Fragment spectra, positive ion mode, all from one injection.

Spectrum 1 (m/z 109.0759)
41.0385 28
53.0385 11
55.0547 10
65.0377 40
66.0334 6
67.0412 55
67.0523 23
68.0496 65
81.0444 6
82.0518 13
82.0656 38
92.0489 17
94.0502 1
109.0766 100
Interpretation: The ion is C6H9N2+. (p = 1.00). Retention time: 41.0 min.
Annotated peaks: 41.0385 C3H5+; 53.0385 C4H5+; 55.0547 C4H7+; 65.0377 C5H5+; 66.0334 C4H4N+; 68.0496 C4H6N+; 81.0444 C4H5N2+; 82.0656 C5H8N+; 92.0489 C6H6N+; 109.0766 C6H9N2+ precursor

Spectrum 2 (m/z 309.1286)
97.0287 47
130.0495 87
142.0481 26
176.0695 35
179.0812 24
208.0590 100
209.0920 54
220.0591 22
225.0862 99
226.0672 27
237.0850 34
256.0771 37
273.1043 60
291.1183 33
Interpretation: Ion C11H21N2O8+, likely [M+H]+ of C11H20N2O8; structure open. (p = 0.95). Retention time: 41.0 min.
Structure candidates for C11H20N2O8 [M+H]+, most likely first: NC(=O)CCC(NCC(=O)C(O)C(O)C(O)CO)C(=O)O, p=0.45; NC(=O)CCC(NC(C=O)C(O)C(O)C(O)CO)C(=O)O (in silico), p=0.03; none of these, p=0.52
Annotated peaks: 97.0287 C5H5O2+; 130.0495 C5H8NO3+; 176.0695 C10H10NO2+; 179.0812 C9H11N2O2+; 208.0590 C10H10NO4+; 209.0920 C10H13N2O3+; 220.0591 C11H10NO4+; 225.0862 C10H13N2O4+; 291.1183 C11H19N2O7+

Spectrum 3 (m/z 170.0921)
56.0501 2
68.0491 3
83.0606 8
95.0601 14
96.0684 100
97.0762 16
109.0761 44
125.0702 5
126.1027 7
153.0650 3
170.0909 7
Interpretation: Putatively 3-methylhistidine (C7H11N3O2, [M+H]+): C(=O)(O)C(N)Cc1cncn1C The spectrum does not separate it from 1-Methyl-L-histidine (Cn1cnc(CC(N)C(=O)O)c1). Retention time: 41.1 min.
Annotated peaks: 68.0491 C4H6N+; 83.0606 C4H7N2+; 95.0601 C5H7N2+; 97.0762 C5H9N2+; 109.0761 C6H9N2+; 125.0702 C6H9N2O+; 126.1027 C6H12N3+; 153.0650 C7H9N2O2+; 170.0909 C7H12N3O2+ precursor

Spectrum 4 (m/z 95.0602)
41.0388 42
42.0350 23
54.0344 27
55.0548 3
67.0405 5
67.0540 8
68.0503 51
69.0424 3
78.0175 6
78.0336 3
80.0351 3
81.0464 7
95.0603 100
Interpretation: The ion is C5H7N2+. May be an in-source fragment. (p = 1.00). Retention time: 41.1 min.
Annotated peaks: 41.0388 C3H5+; 54.0344 C3H4N+; 55.0548 C4H7+; 68.0503 C4H6N+; 78.0336 C5H4N+; 95.0603 C5H7N2+ precursor

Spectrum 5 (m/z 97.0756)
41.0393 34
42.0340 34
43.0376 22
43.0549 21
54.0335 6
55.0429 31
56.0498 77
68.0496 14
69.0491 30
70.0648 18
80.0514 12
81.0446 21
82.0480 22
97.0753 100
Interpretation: The ion is C5H9N2+. (p = 0.99). Retention time: 41.1 min.
Annotated peaks: 41.0393 C3H5+; 42.0340 C2H4N+; 43.0549 C3H7+; 54.0335 C3H4N+; 56.0498 C3H6N+; 68.0496 C4H6N+; 70.0648 C4H8N+; 81.0446 C4H5N2+; 97.0753 C5H9N2+ precursor

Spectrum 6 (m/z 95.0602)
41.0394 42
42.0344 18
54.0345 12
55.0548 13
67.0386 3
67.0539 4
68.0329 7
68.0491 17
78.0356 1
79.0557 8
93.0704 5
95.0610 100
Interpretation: Ion C5H7N2+, likely [M+H]+ of C5H6N2; structure open. (p = 0.96). Retention time: 41.2 min.
Annotated peaks: 41.0394 C3H5+; 42.0344 C2H4N+; 54.0345 C3H4N+; 55.0548 C4H7+; 68.0491 C4H6N+; 95.0610 C5H7N2+ precursor

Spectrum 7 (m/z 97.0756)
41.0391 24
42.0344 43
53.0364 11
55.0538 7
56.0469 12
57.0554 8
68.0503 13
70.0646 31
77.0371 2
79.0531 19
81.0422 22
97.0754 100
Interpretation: Ion C5H9N2+, likely [M+H]+ of C5H8N2; structure open. (p = 0.92). Retention time: 41.2 min.
Structure candidates for C5H8N2 [M+H]+, most likely first: 3,5-Dimethylpyrazole, Cc1cc(C)[nH]n1, p=0.28; 5-ethylidene-1,4-dihydroimidazole, CC=C1CN=CN1, p=0.06; 1,4-Dimethyl-1H-imidazole, Cc1cn(C)cn1, p=0.04; none of these, p=0.62
Annotated peaks: 41.0391 C3H5+; 42.0344 C2H4N+; 55.0538 C4H7+; 68.0503 C4H6N+; 70.0646 C4H8N+; 97.0754 C5H9N2+ precursor

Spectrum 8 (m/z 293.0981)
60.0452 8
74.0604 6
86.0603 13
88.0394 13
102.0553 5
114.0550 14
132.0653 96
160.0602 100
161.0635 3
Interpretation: [M+H]+, C10H16N2O8, O=C(O)CN(CCN(CC(=O)O)CC(=O)O)CC(=O)O, EDTA [level 2]. Retention time: 41.2 min.
Annotated peaks: 60.0452 C2H6NO+; 74.0604 C3H8NO+; 86.0603 C4H8NO+; 88.0394 C3H6NO2+; 102.0553 C4H8NO2+; 114.0550 C5H8NO2+; 132.0653 C5H10NO3+; 160.0602 C6H10NO4+ (*CCN(CC(=O)O)CC(=O)O)

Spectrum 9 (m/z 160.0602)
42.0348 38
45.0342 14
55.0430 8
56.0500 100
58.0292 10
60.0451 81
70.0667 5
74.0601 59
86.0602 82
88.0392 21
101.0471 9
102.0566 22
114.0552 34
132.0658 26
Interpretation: The ion is C6H10NO4+. (p = 0.99). Retention time: 41.3 min.
Annotated peaks: 42.0348 C2H4N+; 45.0342 C2H5O+; 56.0500 C3H6N+; 58.0292 C2H4NO+; 60.0451 C2H6NO+; 74.0601 C3H8NO+; 86.0602 C4H8NO+; 88.0392 C3H6NO2+; 114.0552 C5H8NO2+; 132.0658 C5H10NO3+

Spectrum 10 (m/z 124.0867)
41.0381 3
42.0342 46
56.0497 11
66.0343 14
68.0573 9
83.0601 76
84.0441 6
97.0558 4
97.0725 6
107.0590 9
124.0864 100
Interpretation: The ion is C6H10N3+. (p = 1.00). Retention time: 41.4 min.
Annotated peaks: 41.0381 C3H5+; 42.0342 C2H4N+; 56.0497 C3H6N+; 66.0343 C4H4N+; 83.0601 C4H7N2+; 124.0864 C6H10N3+ precursor

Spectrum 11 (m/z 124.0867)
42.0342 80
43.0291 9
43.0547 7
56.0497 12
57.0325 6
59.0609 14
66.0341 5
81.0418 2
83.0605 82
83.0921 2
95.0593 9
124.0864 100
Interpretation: The ion is C6H10N3+. (p = 1.00). Retention time: 41.4 min.
Annotated peaks: 42.0342 C2H4N+; 43.0547 C3H7+; 56.0497 C3H6N+; 59.0609 C2H7N2+; 66.0341 C4H4N+; 83.0605 C4H7N2+; 95.0593 C5H7N2+; 124.0864 C6H10N3+ precursor

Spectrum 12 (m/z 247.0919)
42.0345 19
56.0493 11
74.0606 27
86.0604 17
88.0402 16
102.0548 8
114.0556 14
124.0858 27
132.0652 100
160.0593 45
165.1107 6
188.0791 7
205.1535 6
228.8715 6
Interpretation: Ion C9H15N2O6+, likely [M+H]+ of C9H14N2O6; structure open. (p = 0.74). Retention time: 41.4 min.
Structure candidates, most likely first: O=C(O)CN(CO)CCN(CC(=O)O)CC(=O)O as [M+H-H2O]+, p=0.17; O=C(O)CN(CCN1COC(=O)C1)CC(=O)O as [M+H]+ (in silico), p=0.11; C=[N+](CCN(CC(=O)O)CC(=O)O)CC(=O)O as [M]+, p=0.04; none of these, p=0.68
Annotated peaks: 42.0345 C2H4N+; 56.0493 C3H6N+; 74.0606 C3H8NO+; 86.0604 C4H8NO+; 88.0402 C3H6NO2+; 102.0548 C4H8NO2+; 114.0556 C5H8NO2+; 132.0652 C5H10NO3+; 160.0593 C6H10NO4+

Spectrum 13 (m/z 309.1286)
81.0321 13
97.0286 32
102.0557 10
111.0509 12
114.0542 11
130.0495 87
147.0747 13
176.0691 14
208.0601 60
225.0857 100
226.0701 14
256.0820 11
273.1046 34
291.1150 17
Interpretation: Ion C11H21N2O8+, likely [M+H]+ of C11H20N2O8; structure open. Likely class: Carboxylic acids and derivatives. (p = 0.96). Retention time: 41.5 min.
Structure candidates for C11H20N2O8 [M+H]+, most likely first: NC(=O)CCC(NCC(=O)C(O)C(O)C(O)CO)C(=O)O, p=0.45; NC(=O)CCC(NC(C=O)C(O)C(O)C(O)CO)C(=O)O (in silico), p=0.03; none of these, p=0.52
Annotated peaks: 97.0286 C5H5O2+; 102.0557 C4H8NO2+; 114.0542 C5H8NO2+; 130.0495 C5H8NO3+; 208.0601 C10H10NO4+; 225.0857 C10H13N2O4+; 226.0701 C10H12NO5+; 256.0820 C11H14NO6+

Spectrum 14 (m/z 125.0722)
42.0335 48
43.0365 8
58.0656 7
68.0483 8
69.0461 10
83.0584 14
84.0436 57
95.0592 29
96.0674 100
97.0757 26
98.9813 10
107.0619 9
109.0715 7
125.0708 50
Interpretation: The ion is C6H9N2O+. (p = 0.90). Retention time: 41.5 min.
Annotated peaks: 42.0335 C2H4N+; 58.0656 C3H8N+; 68.0483 C4H6N+; 84.0436 C4H6NO+; 95.0592 C5H7N2+; 97.0757 C5H9N2+; 125.0708 C6H9N2O+ precursor

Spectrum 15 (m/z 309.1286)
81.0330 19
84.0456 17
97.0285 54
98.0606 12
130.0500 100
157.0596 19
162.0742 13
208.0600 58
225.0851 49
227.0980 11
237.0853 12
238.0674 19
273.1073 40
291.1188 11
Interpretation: Ion C11H21N2O8+, likely [M+H]+ of C11H20N2O8; structure open. (p = 0.96). Retention time: 41.6 min.
Structure candidates for C11H20N2O8 [M+H]+, most likely first: NC(=O)CCC(NCC(=O)C(O)C(O)C(O)CO)C(=O)O, p=0.45; NC(=O)CCC(NC(C=O)C(O)C(O)C(O)CO)C(=O)O (in silico), p=0.03; none of these, p=0.52
Annotated peaks: 81.0330 C5H5O+; 97.0285 C5H5O2+; 98.0606 C5H8NO+; 130.0500 C5H8NO3+; 157.0596 C6H9N2O3+; 208.0600 C10H10NO4+; 237.0853 C11H13N2O4+; 273.1073 C11H17N2O6+; 291.1188 C11H19N2O7+

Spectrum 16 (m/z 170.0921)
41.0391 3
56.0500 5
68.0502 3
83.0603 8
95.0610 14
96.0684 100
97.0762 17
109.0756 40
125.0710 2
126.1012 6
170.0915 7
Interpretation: 3-methylhistidine, C7H11N3O2, [M+H]+, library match (level 2). SMILES Cn1cncc1CC(N)C(=O)O The isomer 1-Methyl-L-histidine (Cn1cnc(CC(N)C(=O)O)c1) fits about as well. Retention time: 41.6 min.
Annotated peaks: 68.0502 C4H6N+; 83.0603 C4H7N2+; 95.0610 C5H7N2+; 97.0762 C5H9N2+; 109.0756 C6H9N2+; 125.0710 C6H9N2O+; 170.0915 C7H12N3O2+ precursor

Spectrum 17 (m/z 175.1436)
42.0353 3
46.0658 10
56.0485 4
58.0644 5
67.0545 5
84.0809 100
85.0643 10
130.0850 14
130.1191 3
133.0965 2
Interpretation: N6,N6-Dimethyllysine, C8H18N2O2, [M+H]+, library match (level 2). SMILES C(N)(CCCCN(C)C)C(=O)O. Retention time: 41.7 min.
Annotated peaks: 46.0658 C2H8N+; 56.0485 C3H6N+; 67.0545 C5H7+; 84.0809 C5H10N+; 85.0643 C5H9O+; 130.0850 C6H12NO2+

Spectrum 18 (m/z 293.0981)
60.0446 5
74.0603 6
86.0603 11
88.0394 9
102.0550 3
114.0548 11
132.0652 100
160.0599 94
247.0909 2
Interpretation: C10H16N2O8, seen as [M+H]+. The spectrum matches EDTA, O=C(O)CN(CCN(CC(=O)O)CC(=O)O)CC(=O)O (MSI level 2). Retention time: 41.8 min.
Annotated peaks: 60.0446 C2H6NO+; 74.0603 C3H8NO+; 86.0603 C4H8NO+; 88.0394 C3H6NO2+; 102.0550 C4H8NO2+; 114.0548 C5H8NO2+; 132.0652 C5H10NO3+; 160.0599 C6H10NO4+ (*CCN(CC(=O)O)CC(=O)O); 247.0909 C9H15N2O6+

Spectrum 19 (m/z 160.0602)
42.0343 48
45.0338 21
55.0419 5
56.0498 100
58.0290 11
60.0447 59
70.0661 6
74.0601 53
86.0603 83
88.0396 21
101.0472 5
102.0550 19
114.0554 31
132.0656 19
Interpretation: The ion is C6H10NO4+. (p = 0.99). Retention time: 41.8 min.
Annotated peaks: 42.0343 C2H4N+; 45.0338 C2H5O+; 56.0498 C3H6N+; 58.0290 C2H4NO+; 60.0447 C2H6NO+; 70.0661 C4H8N+; 74.0601 C3H8NO+; 86.0603 C4H8NO+; 88.0396 C3H6NO2+; 102.0550 C4H8NO2+; 114.0554 C5H8NO2+; 132.0656 C5H10NO3+

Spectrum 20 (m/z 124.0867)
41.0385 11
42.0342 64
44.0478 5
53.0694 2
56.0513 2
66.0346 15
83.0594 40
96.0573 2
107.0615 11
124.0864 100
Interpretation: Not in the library, but it fragments like 2,3,5-Trimethylpyrazine (Cc1cnc(C)c(C)n1) offset by +0.9952 = +N -CH. That gives C6H9N3 ([M+H]+). Treat the relationship as a lead only. Retention time: 41.9 min.
Annotated peaks: 41.0385 C3H5+; 42.0342 C2H4N+; 66.0346 C4H4N+; 83.0594 C4H7N2+; 124.0864 C6H10N3+ precursor

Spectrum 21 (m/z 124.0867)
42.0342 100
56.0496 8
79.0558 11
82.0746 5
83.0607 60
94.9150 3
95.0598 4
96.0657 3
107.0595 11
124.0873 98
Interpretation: The ion is C6H10N3+. (p = 1.00). Retention time: 42.0 min.
Annotated peaks: 42.0342 C2H4N+; 56.0496 C3H6N+; 83.0607 C4H7N2+; 95.0598 C5H7N2+; 107.0595 C6H7N2+; 124.0873 C6H10N3+ precursor

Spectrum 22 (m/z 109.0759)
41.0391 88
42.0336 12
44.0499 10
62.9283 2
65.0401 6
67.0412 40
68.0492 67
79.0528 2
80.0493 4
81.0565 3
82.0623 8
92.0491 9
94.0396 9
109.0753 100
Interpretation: The ion is C6H9N2+. (p = 1.00). Retention time: 42.0 min.
Annotated peaks: 41.0391 C3H5+; 42.0336 C2H4N+; 44.0499 C2H6N+; 68.0492 C4H6N+; 80.0493 C5H6N+; 92.0491 C6H6N+; 109.0753 C6H9N2+ precursor

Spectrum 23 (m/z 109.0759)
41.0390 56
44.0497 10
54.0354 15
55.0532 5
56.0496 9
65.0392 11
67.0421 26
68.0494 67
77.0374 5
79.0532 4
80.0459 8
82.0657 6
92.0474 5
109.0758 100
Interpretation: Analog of 3-Pyridinamine (Nc1cccnc1); mass difference +14.0157, +CH2. Ion C6H9N2+, neutral C6H8N2. Suggests one more CH2 (methylated form or homolog). The link is tentative. Retention time: 42.0 min.
Annotated peaks: 41.0390 C3H5+; 55.0532 C4H7+; 56.0496 C3H6N+; 65.0392 C5H5+; 68.0494 C4H6N+; 82.0657 C5H8N+; 109.0758 C6H9N2+ precursor

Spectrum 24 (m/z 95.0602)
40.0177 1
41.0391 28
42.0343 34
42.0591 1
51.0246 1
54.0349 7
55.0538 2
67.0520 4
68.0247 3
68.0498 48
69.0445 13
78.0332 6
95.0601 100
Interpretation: The ion is C5H7N2+. (p = 1.00). Retention time: 42.1 min.
Annotated peaks: 41.0391 C3H5+; 42.0343 C2H4N+; 54.0349 C3H4N+; 55.0538 C4H7+; 68.0498 C4H6N+; 69.0445 C3H5N2+; 78.0332 C5H4N+; 95.0601 C5H7N2+ precursor

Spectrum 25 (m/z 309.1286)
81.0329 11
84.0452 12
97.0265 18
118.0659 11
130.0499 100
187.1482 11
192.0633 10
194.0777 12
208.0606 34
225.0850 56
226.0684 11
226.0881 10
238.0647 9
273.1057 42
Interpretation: Ion C11H21N2O8+, likely [M+H]+ of C11H20N2O8; structure open. (p = 0.94). Retention time: 42.1 min.
Structure candidates for C11H20N2O8 [M+H]+, most likely first: NC(=O)CCC(NCC(=O)C(O)C(O)C(O)CO)C(=O)O, p=0.45; NC(=O)CCC(NC(C=O)C(O)C(O)C(O)CO)C(=O)O (in silico), p=0.03; none of these, p=0.52
Annotated peaks: 81.0329 C5H5O+; 84.0452 C4H6NO+; 118.0659 C8H8N+; 130.0499 C5H8NO3+; 208.0606 C10H10NO4+

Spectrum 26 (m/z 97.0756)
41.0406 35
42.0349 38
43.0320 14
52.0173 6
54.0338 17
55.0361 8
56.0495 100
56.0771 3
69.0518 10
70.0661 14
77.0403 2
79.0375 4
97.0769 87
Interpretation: The ion is C5H9N2+. Likely class: Azoles. (p = 1.00). Retention time: 42.1 min.
Annotated peaks: 42.0349 C2H4N+; 52.0173 C3H2N+; 54.0338 C3H4N+; 56.0495 C3H6N+; 70.0661 C4H8N+; 97.0769 C5H9N2+ precursor

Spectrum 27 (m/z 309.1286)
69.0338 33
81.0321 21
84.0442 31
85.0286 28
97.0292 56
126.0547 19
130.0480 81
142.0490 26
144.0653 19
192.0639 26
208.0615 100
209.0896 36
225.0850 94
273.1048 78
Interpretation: Ion C11H21N2O8+, likely [M+H]+ of C11H20N2O8; structure open. (p = 0.93). Retention time: 42.1 min.
Structure candidates for C11H20N2O8 [M+H]+, most likely first: NC(=O)CCC(NCC(=O)C(O)C(O)C(O)CO)C(=O)O, p=0.45; NC(=O)CCC(NC(C=O)C(O)C(O)C(O)CO)C(=O)O (in silico), p=0.03; none of these, p=0.52
Annotated peaks: 69.0338 C4H5O+; 84.0442 C4H6NO+; 85.0286 C4H5O2+; 97.0292 C5H5O2+; 126.0547 C6H8NO2+; 142.0490 C6H8NO3+; 144.0653 C6H10NO3+; 208.0615 C10H10NO4+

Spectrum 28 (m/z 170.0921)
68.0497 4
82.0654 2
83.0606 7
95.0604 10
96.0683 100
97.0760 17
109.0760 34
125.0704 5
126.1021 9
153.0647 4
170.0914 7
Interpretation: C7H11N3O2, seen as [M+H]+. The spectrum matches 3-methylhistidine, Cn1cncc1CC(N)C(=O)O (MSI level 2). Retention time: 42.2 min.
Annotated peaks: 68.0497 C4H6N+; 83.0606 C4H7N2+ (*c1cncn1C); 95.0604 C5H7N2+ (*Cc1cncn1C); 97.0760 C5H9N2+ (*Cc1cncn1C); 109.0760 C6H9N2+; 125.0704 C6H9N2O+; 126.1021 C6H12N3+; 153.0647 C7H9N2O2+; 170.0914 C7H12N3O2+ precursor

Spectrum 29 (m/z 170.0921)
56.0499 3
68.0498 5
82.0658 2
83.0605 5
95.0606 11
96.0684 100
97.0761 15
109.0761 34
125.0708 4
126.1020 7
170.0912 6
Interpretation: [M+H]+ of 3-methylhistidine (C7H11N3O2); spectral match. Cn1cncc1CC(N)C(=O)O. Retention time: 42.2 min.
Annotated peaks: 68.0498 C4H6N+; 83.0605 C4H7N2+ (*c1cncn1C); 95.0606 C5H7N2+ (*Cc1cncn1C); 97.0761 C5H9N2+ (*Cc1cncn1C); 109.0761 C6H9N2+; 125.0708 C6H9N2O+; 126.1020 C6H12N3+; 170.0912 C7H12N3O2+ precursor

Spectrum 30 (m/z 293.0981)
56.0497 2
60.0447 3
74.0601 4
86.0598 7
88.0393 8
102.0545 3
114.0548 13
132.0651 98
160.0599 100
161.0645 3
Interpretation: [M+H]+ of EDTA (C10H16N2O8); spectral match. O=C(O)CN(CCN(CC(=O)O)CC(=O)O)CC(=O)O. Retention time: 42.3 min.
Annotated peaks: 56.0497 C3H6N+; 60.0447 C2H6NO+; 74.0601 C3H8NO+; 86.0598 C4H8NO+; 88.0393 C3H6NO2+; 102.0545 C4H8NO2+; 114.0548 C5H8NO2+; 132.0651 C5H10NO3+; 160.0599 C6H10NO4+ (*CCN(CC(=O)O)CC(=O)O)

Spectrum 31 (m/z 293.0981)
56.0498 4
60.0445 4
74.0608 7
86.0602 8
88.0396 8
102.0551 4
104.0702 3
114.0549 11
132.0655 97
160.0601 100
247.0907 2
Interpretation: [M+H]+, C10H16N2O8, O=C(O)CN(CCN(CC(=O)O)CC(=O)O)CC(=O)O, EDTA [level 2]. Retention time: 42.4 min.
Annotated peaks: 56.0498 C3H6N+; 60.0445 C2H6NO+; 74.0608 C3H8NO+; 86.0602 C4H8NO+; 88.0396 C3H6NO2+; 102.0551 C4H8NO2+; 104.0702 C4H10NO2+; 114.0549 C5H8NO2+; 132.0655 C5H10NO3+; 160.0601 C6H10NO4+ (*CCN(CC(=O)O)CC(=O)O); 247.0907 C9H15N2O6+

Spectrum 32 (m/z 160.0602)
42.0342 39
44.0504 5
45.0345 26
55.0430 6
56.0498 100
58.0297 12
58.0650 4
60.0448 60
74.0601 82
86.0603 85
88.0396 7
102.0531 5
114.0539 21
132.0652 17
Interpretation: The ion is C6H10NO4+. Likely class: Carboxylic acids and derivatives. (p = 0.99) Co-elutes with scan 30, which gives this ion as a fragment: possibly formed in the source. Retention time: 42.4 min.
Annotated peaks: 42.0342 C2H4N+; 44.0504 C2H6N+; 45.0345 C2H5O+; 56.0498 C3H6N+; 58.0297 C2H4NO+; 58.0650 C3H8N+; 60.0448 C2H6NO+; 74.0601 C3H8NO+; 86.0603 C4H8NO+; 88.0396 C3H6NO2+; 114.0539 C5H8NO2+; 132.0652 C5H10NO3+

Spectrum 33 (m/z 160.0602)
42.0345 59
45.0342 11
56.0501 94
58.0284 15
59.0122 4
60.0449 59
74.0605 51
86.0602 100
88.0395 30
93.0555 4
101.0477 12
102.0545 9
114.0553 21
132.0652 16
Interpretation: The ion is C6H10NO4+. (p = 0.99). Retention time: 42.4 min.
Annotated peaks: 42.0345 C2H4N+; 45.0342 C2H5O+; 56.0501 C3H6N+; 58.0284 C2H4NO+; 59.0122 C2H3O2+; 60.0449 C2H6NO+; 74.0605 C3H8NO+; 86.0602 C4H8NO+; 88.0395 C3H6NO2+; 102.0545 C4H8NO2+; 114.0553 C5H8NO2+; 132.0652 C5H10NO3+

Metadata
Organism: Homo sapiens
MS platform: 6545 Q-TOF LC/MS
Dose: 15 uL injection
Project: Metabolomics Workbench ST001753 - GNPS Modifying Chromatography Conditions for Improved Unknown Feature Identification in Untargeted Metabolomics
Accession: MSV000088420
